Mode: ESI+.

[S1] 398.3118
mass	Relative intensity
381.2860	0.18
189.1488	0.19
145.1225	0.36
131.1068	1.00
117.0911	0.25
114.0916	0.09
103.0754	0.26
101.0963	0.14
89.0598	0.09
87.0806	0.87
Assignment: Likely formula C19H40O7 ([M+NH4]+, ion C19H44NO7+). Likely class: Organooxygen compounds. Estimated probability 0.94. Elutes at 7.6 min.
Possible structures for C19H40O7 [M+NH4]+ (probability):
- CCCCOCCOCCOCCOCCOCCOCCOCCC (20%)
- other (80%)
Annotated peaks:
- 87.0806: C5H11O+
- 89.0598: C4H9O2+
- 101.0963: C6H13O+
- 103.0754: C5H11O2+
- 117.0911: C6H13O2+
- 131.1068: C7H15O2+
- 145.1225: C8H17O2+
- 189.1488: C10H21O3+
- 381.2860: C19H41O7+ (NH3 lost)

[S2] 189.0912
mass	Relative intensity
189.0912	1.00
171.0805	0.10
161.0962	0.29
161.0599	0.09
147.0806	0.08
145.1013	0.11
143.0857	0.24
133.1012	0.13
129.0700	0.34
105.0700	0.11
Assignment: Ion formula C12H13O2+; adduct and structure open. Estimated probability 0.99. Elutes at 7.6 min.
Annotated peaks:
- 105.0700: C8H9+ (C4H4O2 lost)
- 129.0700: C10H9+ (C2H4O2 lost)
- 133.1012: C10H13+ (C2O2 lost)
- 143.0857: C11H11+ (CH2O2 lost)
- 145.1013: C11H13+ (CO2 lost)
- 147.0806: C10H11O+ (C2H2O lost)
- 161.0599: C10H9O2+ (C2H4 lost)
- 161.0962: C11H13O+ (CO lost)
- 171.0805: C12H11O+ (H2O lost)
- 189.0912: C12H13O2+ (precursor)

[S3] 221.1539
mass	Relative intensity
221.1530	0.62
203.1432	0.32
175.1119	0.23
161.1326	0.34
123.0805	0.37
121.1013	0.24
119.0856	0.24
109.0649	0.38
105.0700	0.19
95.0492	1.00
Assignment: Ion formula C14H21O2+; adduct and structure open. Estimated probability 1.00. Elutes at 7.6 min.
Annotated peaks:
- 95.0492: C6H7O+
- 105.0700: C8H9+
- 109.0649: C7H9O+
- 119.0856: C9H11+
- 123.0805: C8H11O+ (C6H10O lost)
- 161.1326: C12H17+ (C2H4O2 lost)
- 175.1119: C12H15O+ (C2H6O lost)
- 203.1432: C14H19O+ (H2O lost)
- 221.1530: C14H21O2+ (precursor)

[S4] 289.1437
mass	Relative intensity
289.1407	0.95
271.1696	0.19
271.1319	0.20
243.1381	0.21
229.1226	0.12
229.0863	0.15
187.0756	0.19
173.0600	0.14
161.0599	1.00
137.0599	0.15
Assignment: Unknown. Elutes at 7.6 min.

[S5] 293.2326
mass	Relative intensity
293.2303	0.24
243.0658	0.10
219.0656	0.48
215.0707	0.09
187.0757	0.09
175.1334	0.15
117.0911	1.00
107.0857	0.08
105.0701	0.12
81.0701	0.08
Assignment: Likely formula C15H32O5 ([M+H]+, ion C15H33O5+). Estimated probability 0.92. Elutes at 7.6 min.
Annotated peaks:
- 81.0701: C6H9+
- 105.0701: C8H9+
- 107.0857: C8H11+
- 117.0911: C6H13O2+
- 175.1334: C9H19O3+
- 293.2303: C15H33O5+ (precursor)

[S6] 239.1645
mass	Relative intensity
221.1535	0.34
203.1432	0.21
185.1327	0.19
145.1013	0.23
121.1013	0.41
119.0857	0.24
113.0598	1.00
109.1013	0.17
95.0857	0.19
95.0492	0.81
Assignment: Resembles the [M+H]+ spectrum of 7-methylidene-10-oxo-4-propan-2-ylundec-5-enoic acid (C=C(C=CC(CCC(=O)O)C(C)C)CCC(C)=O, m/z 253.1798); the precursor differs by -CH2. (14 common, 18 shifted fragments) Formula C14H22O3, [M+H]+. Probably one CH2 fewer (demethylated form or lower homolog); the site is not known. The scaffold is a hypothesis. Elutes at 7.6 min.
Annotated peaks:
- 95.0492: C6H7O+
- 95.0857: C7H11+
- 109.1013: C8H13+
- 113.0598: C6H9O2+
- 119.0857: C9H11+
- 145.1013: C11H13+ (C3H10O3 lost)
- 185.1327: C14H17+ (3 H2O lost)
- 203.1432: C14H19O+ (2 H2O lost)
- 221.1535: C14H21O2+ (H2O lost)

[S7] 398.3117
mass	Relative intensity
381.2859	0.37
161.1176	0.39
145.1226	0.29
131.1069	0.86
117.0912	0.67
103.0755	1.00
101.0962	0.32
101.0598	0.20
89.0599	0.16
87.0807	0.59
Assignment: Likely formula C19H40O7 ([M+NH4]+, ion C19H44NO7+). Estimated probability 0.94. Elutes at 7.7 min.
Possible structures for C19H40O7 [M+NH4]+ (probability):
- CCCCOCCOCCOCCOCCOCCOCCOCCC (20%)
- other (80%)
Annotated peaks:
- 87.0807: C5H11O+
- 89.0599: C4H9O2+
- 101.0598: C5H9O2+
- 101.0962: C6H13O+
- 103.0755: C5H11O2+
- 117.0912: C6H13O2+
- 131.1069: C7H15O2+
- 145.1226: C8H17O2+
- 161.1176: C8H17O3+
- 381.2859: C19H41O7+ (NH3 lost)

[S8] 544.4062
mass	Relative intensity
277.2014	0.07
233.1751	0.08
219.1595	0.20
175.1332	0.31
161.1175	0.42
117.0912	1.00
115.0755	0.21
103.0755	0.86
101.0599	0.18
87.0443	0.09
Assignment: Likely formula C26H54O10 ([M+NH4]+, ion C26H58NO10+). Estimated probability 0.99. Elutes at 7.7 min.
Possible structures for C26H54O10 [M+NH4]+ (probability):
- CC(O)COC(C)COC(C)COC(C)COC(C)COC(C)COC(C)COC(C)COCCO (in silico) (15%)
- CCOCC(O)COC(C)COC(C)COC(C)COC(C)COC(C)COC(C)COC(C)CO (5%)
- CC(CO)OCC(C)OCC(C)OCC(C)OCC(C)OCC(C)OCC(C)OCC(C)OCCO (in silico) (5%)
- other (75%)
Annotated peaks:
- 87.0443: C4H7O2+
- 101.0599: C5H9O2+
- 103.0755: C5H11O2+
- 115.0755: C6H11O2+
- 117.0912: C6H13O2+
- 161.1175: C8H17O3+
- 175.1332: C9H19O3+
- 219.1595: C11H23O4+
- 233.1751: C12H25O4+
- 277.2014: C14H29O5+

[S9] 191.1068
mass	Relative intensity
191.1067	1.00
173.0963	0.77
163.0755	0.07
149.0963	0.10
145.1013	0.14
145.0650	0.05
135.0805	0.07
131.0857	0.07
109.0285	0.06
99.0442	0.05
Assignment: Ion formula C12H15O2+; adduct and structure open. Estimated probability 1.00. Elutes at 7.7 min.
Annotated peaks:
- 99.0442: C5H7O2+ (C7H8 lost)
- 109.0285: C6H5O2+ (C6H10 lost)
- 131.0857: C10H11+ (C2H4O2 lost)
- 135.0805: C9H11O+ (C3H4O lost)
- 145.0650: C10H9O+ (C2H6O lost)
- 145.1013: C11H13+ (CH2O2 lost)
- 149.0963: C10H13O+ (C2H2O lost)
- 163.0755: C10H11O2+ (C2H4 lost)
- 173.0963: C12H13O+ (H2O lost)
- 191.1067: C12H15O2+ (precursor)

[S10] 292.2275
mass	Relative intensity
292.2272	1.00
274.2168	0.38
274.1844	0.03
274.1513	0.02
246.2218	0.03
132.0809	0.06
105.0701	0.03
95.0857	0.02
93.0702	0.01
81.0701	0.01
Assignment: Ion formula C18H30NO2+; adduct and structure open. Estimated probability 0.99. Elutes at 7.7 min.
Annotated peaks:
- 95.0857: C7H11+
- 105.0701: C8H9+
- 132.0809: C9H10N+
- 246.2218: C17H28N+ (CH2O2 lost)
- 274.2168: C18H28NO+ (H2O lost)
- 292.2272: C18H30NO2+ (precursor)

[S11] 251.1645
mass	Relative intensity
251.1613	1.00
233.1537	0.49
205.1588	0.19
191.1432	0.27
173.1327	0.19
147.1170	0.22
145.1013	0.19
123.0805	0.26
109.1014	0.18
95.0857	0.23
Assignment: No annotation. Elutes at 7.7 min.

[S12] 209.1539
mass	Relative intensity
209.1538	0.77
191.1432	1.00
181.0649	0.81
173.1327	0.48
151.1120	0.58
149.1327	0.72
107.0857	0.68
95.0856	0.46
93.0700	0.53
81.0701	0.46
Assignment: Ion formula C13H21O2+; adduct and structure open. Estimated probability 1.00. Elutes at 7.7 min.
Possible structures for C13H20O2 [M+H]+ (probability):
- CC(=O)C=CC12OC1(C)CCCC2(C)C (11%)
- 3,3,5-trimethyl-4-[(E)-3-oxobut-1-enyl]cyclohexan-1-one, CC(=O)C=CC1C(C)CC(=O)CC1(C)C (3%)
- other (86%)
Annotated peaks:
- 81.0701: C6H9+
- 93.0700: C7H9+
- 95.0856: C7H11+
- 107.0857: C8H11+
- 149.1327: C11H17+ (C2H4O2 lost)
- 151.1120: C10H15O+ (C3H6O lost)
- 173.1327: C13H17+ (2 H2O lost)
- 191.1432: C13H19O+ (H2O lost)
- 209.1538: C13H21O2+ (precursor)

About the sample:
Source given for the study: environmental samples
Mass spectrometer: Q Exactive
Material: aerosol filter extract
Study: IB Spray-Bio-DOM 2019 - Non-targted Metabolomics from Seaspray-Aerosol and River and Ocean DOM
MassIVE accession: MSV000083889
